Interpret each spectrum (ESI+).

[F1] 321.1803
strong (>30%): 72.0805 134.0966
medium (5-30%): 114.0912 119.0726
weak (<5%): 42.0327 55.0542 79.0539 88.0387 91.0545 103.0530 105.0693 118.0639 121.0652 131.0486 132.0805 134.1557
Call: Likely formula C17H24N2O4 ([M+H]+, ion C17H25N2O4+). (p = 0.85). Observed at 6.3 min.
Peak assignments: 72.0805 C4H10N+; 103.0530 C8H7+; 114.0912 C6H12NO+; 119.0726 C8H9N+•; 134.0966 C9H12N+
Possible structures for C17H24N2O4 [M+H]+ (probability): CC(=O)NC(C(=O)N(C)C(Cc1ccccc1)C(=O)O)C(C)C (in silico): 18%; other: 82%

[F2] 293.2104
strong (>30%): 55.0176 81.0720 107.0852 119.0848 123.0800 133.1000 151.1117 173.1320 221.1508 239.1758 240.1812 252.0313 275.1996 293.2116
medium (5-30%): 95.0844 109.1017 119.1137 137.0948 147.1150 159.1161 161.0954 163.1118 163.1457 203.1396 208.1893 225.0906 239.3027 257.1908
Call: Ion formula C18H29O3+; adduct and structure open. (p = 0.99). Observed at 6.6 min.
Peak assignments: 55.0176 C3H3O+; 95.0844 C7H11+; 107.0852 C8H11+; 109.1017 C8H13+; 119.0848 C9H11+; 123.0800 C8H11O+; 133.1000 C10H13+; 137.0948 C9H13O+; 151.1117 C10H15O+; 159.1161 C12H15+; 161.0954 C11H13O+; 163.1118 C11H15O+; 173.1320 C13H17+; 257.1908 C18H25O+ (loss of 2 H2O); 275.1996 C18H27O2+ (loss of H2O); 293.2116 C18H29O3+ (precursor)

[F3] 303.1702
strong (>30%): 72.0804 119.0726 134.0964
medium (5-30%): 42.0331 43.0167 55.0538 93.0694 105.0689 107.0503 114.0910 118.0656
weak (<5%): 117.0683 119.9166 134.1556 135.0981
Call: Ion formula C17H23N2O3+; adduct and structure open. (p = 0.94). Observed at 7.0 min.
Peak assignments: 42.0331 C2H4N+; 55.0538 C4H7+; 72.0804 C4H10N+; 93.0694 C7H9+; 105.0689 C8H9+; 114.0910 C6H12NO+; 118.0656 C8H8N+; 119.0726 C8H9N+•; 134.0964 C9H12N+

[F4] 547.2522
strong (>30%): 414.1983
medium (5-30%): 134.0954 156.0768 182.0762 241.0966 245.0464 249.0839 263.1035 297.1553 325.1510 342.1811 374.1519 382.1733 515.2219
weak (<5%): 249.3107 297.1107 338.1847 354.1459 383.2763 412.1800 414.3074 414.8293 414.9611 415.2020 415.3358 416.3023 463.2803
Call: Not annotated. Observed at 7.4 min.

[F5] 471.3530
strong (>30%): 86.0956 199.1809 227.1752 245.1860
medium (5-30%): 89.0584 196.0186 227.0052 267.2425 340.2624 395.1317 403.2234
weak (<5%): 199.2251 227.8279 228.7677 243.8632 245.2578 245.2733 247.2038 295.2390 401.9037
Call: Likely formula C24H46N4O5 ([M+H]+, ion C24H47N4O5+). (p = 0.96). Observed at 7.4 min.
Peak assignments: 86.0956 C5H12N+; 199.1809 C11H23N2O+; 227.1752 C12H23N2O2+; 245.1860 C12H25N2O3+; 267.2425 C16H31N2O+; 340.2624 C23H34NO+

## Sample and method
Sample origin: Aspergillus section Flavi
MS platform: Agilent Quadrupole Time-of-Flight LC/MS
Time: 7 days
Extract: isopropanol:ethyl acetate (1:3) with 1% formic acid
Material: agar culture plugs
Medium: Czapek yeast agar (CYA)
Study: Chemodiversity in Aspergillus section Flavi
